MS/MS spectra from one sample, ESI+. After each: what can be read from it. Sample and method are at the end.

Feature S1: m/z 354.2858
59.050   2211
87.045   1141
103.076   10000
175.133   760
Ion C17H40NO6+, likely [M+NH4]+ of C17H36O6; structure open. Likely class: Organooxygen compounds. (p = 0.95). Retention time: 9.6 min.
Ranked candidates for C17H36O6 [M+NH4]+: CCCCOCCOCCOCOCCOCCOCCCC (42%) | something else (58%)
Fragment ions: 59.050 = C3H7O+ | 87.045 = C4H7O2+ | 103.076 = C5H11O2+ | 175.133 = C9H19O3+

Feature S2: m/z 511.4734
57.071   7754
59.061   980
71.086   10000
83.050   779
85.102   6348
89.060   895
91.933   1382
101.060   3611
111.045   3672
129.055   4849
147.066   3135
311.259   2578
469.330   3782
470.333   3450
Composition C32H63O4+; not identified further. Likely class: Fatty Acyls. (p = 0.99). Retention time: 9.6 min.
Fragment ions: 57.071 = C4H9+ | 71.086 = C5H11+ | 83.050 = C5H7O+ | 85.102 = C6H13+ | 101.060 = C5H9O2+ | 111.045 = C6H7O2+ | 129.055 = C6H9O3+ | 147.066 = C6H11O4+ | 311.259 = C19H35O3+

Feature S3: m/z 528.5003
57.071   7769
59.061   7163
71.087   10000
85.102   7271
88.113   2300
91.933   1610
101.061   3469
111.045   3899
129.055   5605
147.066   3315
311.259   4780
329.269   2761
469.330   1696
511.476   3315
Composition C32H66NO4+; not identified further. Likely class: Fatty Acyls. (p = 0.95). Retention time: 9.6 min.
Fragment ions: 57.071 = C4H9+ | 71.087 = C5H11+ | 85.102 = C6H13+ | 101.061 = C5H9O2+ | 111.045 = C6H7O2+ | 129.055 = C6H9O3+ | 147.066 = C6H11O4+ | 329.269 = C19H37O4+ | 511.476 = C32H63O4+ (NH3 lost)

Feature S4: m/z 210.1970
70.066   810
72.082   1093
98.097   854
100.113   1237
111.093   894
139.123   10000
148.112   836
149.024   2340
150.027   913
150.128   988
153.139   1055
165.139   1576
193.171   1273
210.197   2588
Tentative composition C12H24N3+. (p = 0.57). Retention time: 9.5 min.
Fragment ions: 70.066 = C4H8N+ | 72.082 = C4H10N+ | 98.097 = C6H12N+ | 100.113 = C6H14N+ | 111.093 = C6H11N2+ (C6H13N lost) | 139.123 = C8H15N2+ (C4H9N lost) | 150.128 = C10H16N+ (C2H8N2 lost) | 153.139 = C9H17N2+ (C3H7N lost) | 165.139 = C10H17N2+ (C2H7N lost) | 193.171 = C12H21N2+ (NH3 lost) | 210.197 = C12H24N3+ precursor

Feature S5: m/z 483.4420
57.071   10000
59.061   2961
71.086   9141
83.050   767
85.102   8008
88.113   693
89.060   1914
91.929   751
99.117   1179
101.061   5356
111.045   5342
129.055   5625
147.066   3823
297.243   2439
Ion C30H59O4+, likely [M+H]+ of C30H58O4; structure open. Likely class: Fatty Acyls. (p = 0.98). Retention time: 9.6 min.
Ranked candidates for C30H58O4 [M+H]+: bis(10-methylundecyl) hexanedioate, CC(C)CCCCCCCCCOC(=O)CCCCC(=O)OCCCCCCCCCC(C)C (24%) | didodecyl hexanedioate, CCCCCCCCCCCCOC(=O)CCCCC(=O)OCCCCCCCCCCCC (9%) | bis(2-ethyldecyl) hexanedioate, CCCCCCCCC(CC)COC(=O)CCCCC(=O)OCC(CC)CCCCCCCC (5%) | bis(2-butyloctyl) hexanedioate, CCCCCCC(CCCC)COC(=O)CCCCC(=O)OCC(CCCC)CCCCCC (4%) | something else (58%)
Fragment ions: 57.071 = C4H9+ | 71.086 = C5H11+ | 83.050 = C5H7O+ | 85.102 = C6H13+ | 99.117 = C7H15+ | 101.061 = C5H9O2+ | 111.045 = C6H7O2+ | 129.055 = C6H9O3+ | 147.066 = C6H11O4+ | 297.243 = C18H33O3+

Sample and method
Organism: Homo sapiens
Mass spectrometer: Q-Exactive
Preparation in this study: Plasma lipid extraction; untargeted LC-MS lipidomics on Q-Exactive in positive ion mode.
Method: positive mode LC-MS, Q-Exactive
Material: plasma
Clinical group: normal control
Project: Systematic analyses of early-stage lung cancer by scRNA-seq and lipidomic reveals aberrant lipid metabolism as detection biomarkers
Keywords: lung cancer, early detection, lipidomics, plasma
